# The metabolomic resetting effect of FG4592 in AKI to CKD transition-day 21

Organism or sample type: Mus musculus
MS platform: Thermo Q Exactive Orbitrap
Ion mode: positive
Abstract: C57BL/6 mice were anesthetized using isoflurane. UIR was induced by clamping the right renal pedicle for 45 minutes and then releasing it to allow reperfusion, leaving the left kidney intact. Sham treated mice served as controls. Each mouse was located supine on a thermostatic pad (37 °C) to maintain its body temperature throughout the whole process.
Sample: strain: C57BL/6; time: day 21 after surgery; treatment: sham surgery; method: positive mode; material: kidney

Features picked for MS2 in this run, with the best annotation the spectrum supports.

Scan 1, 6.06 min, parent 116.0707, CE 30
trace [0-5%]: [87.0444 [C4H7O2+], 98.0602, 59.0499, 88.0761, 70.0294, 74.0242, 71.0690, 74.0606, 71.0497, 56.9655, 69.0705]
minor [5-20%]: [72.0449 [C3H6NO+]]
major [20-50%]: [116.0707 [C5H10NO2+ precursor]]
dominant [50-100%]: [70.0657 [C4H8N+]]
Ion formula C5H10NO2+; adduct and structure open. Class: Carboxylic acids and derivatives. (p = 1.00)

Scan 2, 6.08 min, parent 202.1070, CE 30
minor [5-20%]: [124.0757 [C7H10NO+], 160.0966 [C7H14NO3+], 98.0240 [C4H4NO2+], 72.0450 [C3H6NO+], 100.0396 [C4H6NO2+], 86.0968 [C5H12N+], 73.0289 [C3H5O2+], 69.0704 [C5H9+], 74.0969 [C4H12N+], 186.1122, 156.1017 [C8H14NO2+], 95.0496 [C6H7O+], 174.1125 [C8H16NO3+], 85.0653 [C5H9O+]]
major [20-50%]: [184.0968 [C9H14NO3+], 116.0344 [C4H6NO3+], 142.0861 [C7H12NO2+]]
dominant [50-100%]: [202.1073 [C9H16NO4+ precursor]]
Ion formula C9H16NO4+; adduct and structure open. Class: Organooxygen compounds. (p = 1.00)

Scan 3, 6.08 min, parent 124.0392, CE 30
trace [0-5%]: [97.0287 [C5H5O2+], 95.0494, 84.0448, 107.0606, 79.0548, 81.0704, 79.0183 [C5H3O+], 96.0808, 88.0235, 97.0398, 68.0500 [C4H6N+], 67.0548, 90.0200]
minor [5-20%]: [80.0499 [C5H6N+], 112.0395, 82.0655]
major [20-50%]: [96.0447 [C5H6NO+]]
dominant [50-100%]: [124.0393 [C6H6NO2+ precursor]]
Ion formula C6H6NO2+; adduct and structure open. (p = 1.00).
Candidates for C6H5NO2 [M+H]+, with the chance of each: nicotinic acid, O=C(O)c1cccnc1, p=0.30; none of these, p=0.70

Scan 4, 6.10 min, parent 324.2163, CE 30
trace [0-5%]: [70.0658, 167.0337, 86.0969, 97.0285]
major [20-50%]: [57.0707 [C4H9+]]
dominant [50-100%]: [149.0232 [C8H5O3+]]
Ion formula C18H30NO4+; adduct and structure open. Class: Benzene and substituted derivatives. (p = 1.00)

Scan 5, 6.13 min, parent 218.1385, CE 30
trace [0-5%]: [176.9711, 158.0803, 200.1281 [C10H18NO3+], 204.0849, 158.1172, 172.1331, 146.9612, 69.0703]
minor [5-20%]: [71.0861 [C5H11+], 60.0815 [C3H10N+], 203.0808, 130.0500 [C5H8NO3+], 157.0758, 194.9823]
major [20-50%]: [102.0552 [C4H8NO2+], 218.1387 [C10H20NO4+ precursor]]
dominant [50-100%]: [148.0603 [C5H10NO4+], 88.0397 [C3H6NO2+]]
Ion formula C10H20NO4+; adduct and structure open. Class: Carboxylic acids and derivatives. (p = 1.00)

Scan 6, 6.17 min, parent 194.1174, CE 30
trace [0-5%]: [134.0812, 153.0405, 89.0601, 148.0753 [C9H10NO+], 120.0805 [C8H10N+], 170.9730, 133.0284, 148.1118 [C10H14N+], 149.0599 [C9H9O2+], 141.9702, 111.9686, 129.9790, 145.0282, 70.0656 [C4H8N+]]
minor [5-20%]: [58.0659 [C3H8N+], 177.0544]
major [20-50%]: [135.0439 [C8H7O2+]]
dominant [50-100%]: [194.1175 [C11H16NO2+ precursor]]
Ion formula C11H16NO2+; adduct and structure open. (p = 1.00)

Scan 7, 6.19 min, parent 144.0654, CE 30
minor [5-20%]: [120.0237, 127.0390 [C6H7O3+], 71.0497 [C4H7O+], 98.0967, 125.0234, 88.0236, 70.0657 [C4H8N+], 79.0183 [C5H3O+], 102.0552 [C4H8NO2+], 84.9601, 81.0340 [C5H5O+], 84.0448 [C4H6NO+], 102.0916, 126.0550 [C6H8NO2+], 121.9663]
major [20-50%]: [144.0654 [C6H10NO3+ precursor]]
dominant [50-100%]: [98.0604 [C5H8NO+], 99.0443 [C5H7O2+]]
Ion formula C6H10NO3+; adduct and structure open. (p = 0.98)

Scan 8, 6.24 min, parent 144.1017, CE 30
trace [0-5%]: [125.0233]
minor [5-20%]: [71.0497 [C4H7O+], 98.0968 [C6H12N+], 70.0657 [C4H8N+], 120.0237, 121.9663, 84.0449 [C4H6NO+], 84.9601, 102.0552 [C4H8NO2+], 85.0289 [C4H5O2+], 81.0340 [C5H5O+], 126.0914 [C7H12NO+], 102.0916 [C5H12NO+], 126.0550]
major [20-50%]: [127.0390]
dominant [50-100%]: [144.1018 [C7H14NO2+ precursor], 98.0604 [C5H8NO+], 99.0444 [C5H7O2+]]
Ion formula C7H14NO2+; adduct and structure open. (p = 0.99)

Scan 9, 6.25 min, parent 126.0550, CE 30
minor [5-20%]: [84.0448 [C4H6NO+], 98.0603 [C5H8NO+], 110.0239 [C5H4NO2+], 82.0656 [C5H8N+], 81.0340 [C5H5O+], 71.0497 [C4H7O+], 55.0186 [C3H3O+], 109.0399, 99.0445 [C5H7O2+], 70.0657 [C4H8N+], 97.0288 [C5H5O2+], 84.9601, 81.0704, 84.0812]
major [20-50%]: [80.0500 [C5H6N+], 109.0286 [C6H5O2+]]
dominant [50-100%]: [126.0551 [C6H8NO2+ precursor], 108.0446 [C6H6NO+]]
Ion formula C6H8NO2+; adduct and structure open. (p = 1.00)

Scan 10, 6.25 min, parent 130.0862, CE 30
trace [0-5%]: [96.0096, 130.0862 [C6H12NO2+ precursor], 85.0481, 113.9639]
minor [5-20%]: [87.0044, 84.0812 [C5H10N+]]
dominant [50-100%]: [84.0448 [C4H6NO+]]
Ion formula C6H12NO2+; adduct and structure open. (p = 1.00)

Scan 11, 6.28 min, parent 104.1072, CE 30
trace [0-5%]: [86.0605, 69.0341, 59.0692]
minor [5-20%]: [60.0815 [C3H10N+], 87.0445]
dominant [50-100%]: [104.1072 [C5H14NO+ precursor], 58.0659 [C3H8N+]]
Ion formula C5H14NO+; adduct and structure open. Class: Organonitrogen compounds. (p = 1.00)

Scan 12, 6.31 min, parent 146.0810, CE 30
minor [5-20%]: [55.0550 [C4H7+], 81.0340 [C5H5O+], 100.0475, 87.0268, 98.0603 [C5H8NO+], 130.0862, 61.0113, 128.9506]
major [20-50%]: [100.0760 [C5H10NO+], 146.0807 [C6H12NO3+ precursor], 127.0390, 71.0497 [C4H7O+], 84.0813 [C5H10N+], 128.0706 [C6H10NO2+], 82.0656 [C5H8N+], 100.1124]
dominant [50-100%]: [99.0444 [C5H7O2+], 118.0653]
Ion formula C6H12NO3+; adduct and structure open. (p = 0.98)

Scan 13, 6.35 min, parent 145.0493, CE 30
trace [0-5%]: [84.0449, 55.0550 [C4H7+], 100.0476, 128.0707, 126.0551, 82.0656]
minor [5-20%]: [145.0494 [C6H9O4+ precursor], 118.0652, 81.0339 [C5H5O+], 121.9663, 70.0657, 100.0759, 98.0967, 85.0288 [C4H5O2+]]
major [20-50%]: [127.0389 [C6H7O3+], 71.0497 [C4H7O+]]
dominant [50-100%]: [99.0443 [C5H7O2+], 98.0603]
Ion formula C6H9O4+; adduct and structure open. (p = 1.00)

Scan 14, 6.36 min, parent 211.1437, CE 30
trace [0-5%]: [69.0704 [C5H9+], 166.0864 [C9H12NO2+], 120.0811 [C8H10N+], 193.0973, 81.0341 [C5H5O+], 136.0756 [C8H10NO+], 107.0866 [C8H11+], 169.0973 [C8H13N2O2+], 72.0812 [C4H10N+], 195.0766]
minor [5-20%]: [128.9506, 183.1496 [C10H19N2O+], 98.0606 [C5H8NO+], 84.0812 [C5H10N+]]
major [20-50%]: [86.0969 [C5H12N+], 146.9612, 70.0658 [C4H8N+]]
dominant [50-100%]: [211.1442 [C11H19N2O2+ precursor]]
Ion C11H19N2O2+, likely [M+H]+ of C11H18N2O2; structure open. Class: Carboxylic acids and derivatives. (p = 0.94).
Candidates for C11H18N2O2 [M+H]+, with the chance of each: Cyclo(proline-leucine), CC(C)CC1NC(=O)C2CCCN2C1=O, p=0.11; none of these, p=0.89

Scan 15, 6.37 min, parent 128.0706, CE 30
minor [5-20%]: [69.0705 [C5H9+], 110.0602 [C6H8NO+], 83.0608, 55.0550 [C4H7+], 57.0454, 86.0968, 86.0605 [C4H8NO+], 110.0241, 83.0861, 109.0285, 73.0654 [C4H9O+], 111.1171, 57.0706 [C4H9+], 83.0498 [C5H7O+]]
major [20-50%]: [84.0448 [C4H6NO+], 100.0760 [C5H10NO+]]
dominant [50-100%]: [128.0706 [C6H10NO2+ precursor], 82.0656 [C5H8N+]]
Ion formula probably C6H10NO2+. (p = 0.81)

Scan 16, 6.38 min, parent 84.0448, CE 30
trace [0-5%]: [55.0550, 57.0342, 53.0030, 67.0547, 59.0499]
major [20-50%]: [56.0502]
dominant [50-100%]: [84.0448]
Unassigned.

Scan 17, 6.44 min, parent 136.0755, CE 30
minor [5-20%]: [73.0652, 118.0652 [C8H8N+], 119.0354, 119.0486 [C8H7O+], 73.0290, 55.0185 [C3H3O+], 110.0350, 109.0650 [C7H9O+], 94.0403, 72.0814, 93.0702 [C7H9+], 119.0162, 107.0494 [C7H7O+]]
major [20-50%]: [81.0703 [C6H9+], 95.0858, 107.0857, 55.0550 [C4H7+]]
dominant [50-100%]: [91.0546 [C7H7+]]
Ion formula C8H10NO+; adduct and structure open. (p = 0.99)

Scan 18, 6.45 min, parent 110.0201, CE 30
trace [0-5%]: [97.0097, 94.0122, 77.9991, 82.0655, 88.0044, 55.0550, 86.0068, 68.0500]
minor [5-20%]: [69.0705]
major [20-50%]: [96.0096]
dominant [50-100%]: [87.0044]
Not annotated.

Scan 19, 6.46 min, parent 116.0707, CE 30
trace [0-5%]: [98.0603, 71.0690, 88.0761, 59.0499, 74.0606, 69.0705, 55.0186, 71.0497, 74.0243, 70.0294]
minor [5-20%]: [72.0450 [C3H6NO+], 87.0445 [C4H7O2+]]
major [20-50%]: [116.0707 [C5H10NO2+ precursor]]
dominant [50-100%]: [70.0657 [C4H8N+]]
Ion formula C5H10NO2+; adduct and structure open. (p = 1.00)

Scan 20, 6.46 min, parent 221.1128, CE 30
trace [0-5%]: [202.1072, 132.0657 [C5H10NO3+], 163.0390, 116.0710 [C5H10NO2+], 184.0970, 102.0555, 75.0270, 204.1058]
minor [5-20%]: [163.0751, 90.0553 [C3H8NO2+], 58.0658 [C3H8N+], 72.0450 [C3H6NO+], 144.0654 [C6H10NO3+], 178.1220, 119.0494]
major [20-50%]: [162.0759 [C6H12NO4+]]
dominant [50-100%]: [104.1073 [C5H14NO+], 203.1025 [C8H15N2O4+]]
Ion C8H17N2O5+, likely [M+H]+ of C8H16N2O5; structure open. (p = 0.84).
Candidates for C8H16N2O5 [M+H]+, with the chance of each: 5-amino-2-(2,3-dihydroxypropylamino)-5-oxopentanoic acid, NC(=O)CCC(NCC(O)CO)C(=O)O, p=0.08; CC(NC(CCC(N)=O)C(=O)O)C(O)O, p=0.06; none of these, p=0.86

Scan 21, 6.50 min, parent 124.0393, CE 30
trace [0-5%]: [97.0288 [C5H5O2+], 95.0495, 107.0607, 84.0449, 88.0235, 81.0703, 79.0184 [C5H3O+], 79.0548, 97.0397, 96.0811, 95.0608, 108.0446, 90.0199]
minor [5-20%]: [80.0500 [C5H6N+], 82.0656, 112.0395]
major [20-50%]: [96.0447 [C5H6NO+]]
dominant [50-100%]: [124.0393 [C6H6NO2+ precursor]]
Ion formula C6H6NO2+; adduct and structure open. (p = 1.00).
Candidates for C6H5NO2 [M+H]+, with the chance of each: nicotinic acid, O=C(O)c1cccnc1, p=0.30; none of these, p=0.70

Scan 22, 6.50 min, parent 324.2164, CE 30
trace [0-5%]: [70.0658, 167.0334, 84.0811, 129.1019]
minor [5-20%]: [150.0267, 86.0969]
major [20-50%]: [57.0706 [C4H9+]]
dominant [50-100%]: [149.0233 [C8H5O3+]]
Ion C18H30NO4+, likely [M+NH4]+ of C18H26O4; structure open. (p = 0.96)

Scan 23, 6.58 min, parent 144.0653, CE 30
minor [5-20%]: [88.0236, 120.0237, 98.0967, 79.0184 [C5H3O+], 127.0389 [C6H7O3+], 71.0498 [C4H7O+], 70.0657 [C4H8N+], 125.0233, 102.0552 [C4H8NO2+], 84.0448 [C4H6NO+], 102.0916, 126.0550 [C6H8NO2+], 85.0289 [C4H5O2+], 97.0288 [C5H5O2+], 121.9662]
major [20-50%]: [144.0654 [C6H10NO3+ precursor]]
dominant [50-100%]: [98.0604 [C5H8NO+], 99.0444 [C5H7O2+]]
Ion formula C6H10NO3+; adduct and structure open. (p = 0.98)

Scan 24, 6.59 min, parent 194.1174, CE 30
trace [0-5%]: [153.0408, 120.0808 [C8H10N+], 133.0284, 111.9685, 148.0243, 70.0658 [C4H8N+], 145.0285, 129.9790, 170.9725, 149.0594 [C9H9O2+], 141.9701, 148.0754 [C9H10NO+], 148.1117 [C10H14N+]]
minor [5-20%]: [58.0658 [C3H8N+], 177.0541, 134.0808]
major [20-50%]: [135.0439 [C8H7O2+]]
dominant [50-100%]: [194.1174 [C11H16NO2+ precursor]]
Ion formula C11H16NO2+; adduct and structure open. (p = 0.97)

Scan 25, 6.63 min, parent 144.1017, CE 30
minor [5-20%]: [127.0390, 71.0498 [C4H7O+], 98.0967 [C6H12N+], 70.0657 [C4H8N+], 120.0237, 88.0235, 121.9662, 79.0184 [C5H3O+], 102.0916 [C5H12NO+], 102.0551 [C4H8NO2+], 85.0289 [C4H5O2+], 81.0341 [C5H5O+], 126.0550, 125.0233, 84.0448 [C4H6NO+]]
dominant [50-100%]: [98.0604 [C5H8NO+], 144.1018 [C7H14NO2+ precursor], 99.0444 [C5H7O2+]]
Ion formula C7H14NO2+; adduct and structure open. (p = 0.99)

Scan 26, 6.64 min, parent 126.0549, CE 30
minor [5-20%]: [82.0656 [C5H8N+], 110.0238 [C5H4NO2+], 109.0286 [C6H5O2+], 81.0340 [C5H5O+], 71.0498 [C4H7O+], 55.0186 [C3H3O+], 70.0658 [C4H8N+], 99.0444 [C5H7O2+], 109.0398, 81.0704, 84.0813, 55.0550 [C4H7+], 53.0393 [C4H5+]]
major [20-50%]: [80.0500 [C5H6N+], 84.0448 [C4H6NO+], 98.0604 [C5H8NO+]]
dominant [50-100%]: [126.0550 [C6H8NO2+ precursor], 108.0446 [C6H6NO+]]
Ion formula C6H8NO2+; adduct and structure open. (p = 1.00)

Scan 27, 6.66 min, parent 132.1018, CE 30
trace [0-5%]: [97.0098, 87.1001, 69.0705, 72.9376]
minor [5-20%]: [132.1019 [C6H14NO2+ precursor]]
dominant [50-100%]: [86.0968 [C5H12N+]]
Ion C6H14NO2+, likely [M+H]+ of C6H13NO2; structure open. Class: Carboxylic acids and derivatives. (p = 0.97).
Candidates for C6H13NO2 [M+H]+, with the chance of each: Leucine, CC(C)CC(N)C(=O)O, p=0.13; Isoleucine, CCC(C)C(N)C(=O)O, p=0.06; Norleucine, CCCCC(N)C(=O)O, p=0.04; none of these, p=0.77

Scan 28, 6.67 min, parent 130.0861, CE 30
trace [0-5%]: [84.0812 [C5H10N+], 130.0862 [C6H12NO2+ precursor], 85.0481, 96.0096]
minor [5-20%]: [87.0044]
dominant [50-100%]: [84.0448 [C4H6NO+]]
Ion formula C6H12NO2+; adduct and structure open. (p = 1.00)

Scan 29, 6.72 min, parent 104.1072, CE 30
trace [0-5%]: [86.0605, 69.0340, 59.0692]
minor [5-20%]: [60.0815 [C3H10N+], 87.0445]
dominant [50-100%]: [104.1073 [C5H14NO+ precursor], 58.0659 [C3H8N+]]
Ion formula C5H14NO+; adduct and structure open. Class: Organonitrogen compounds. (p = 1.00)
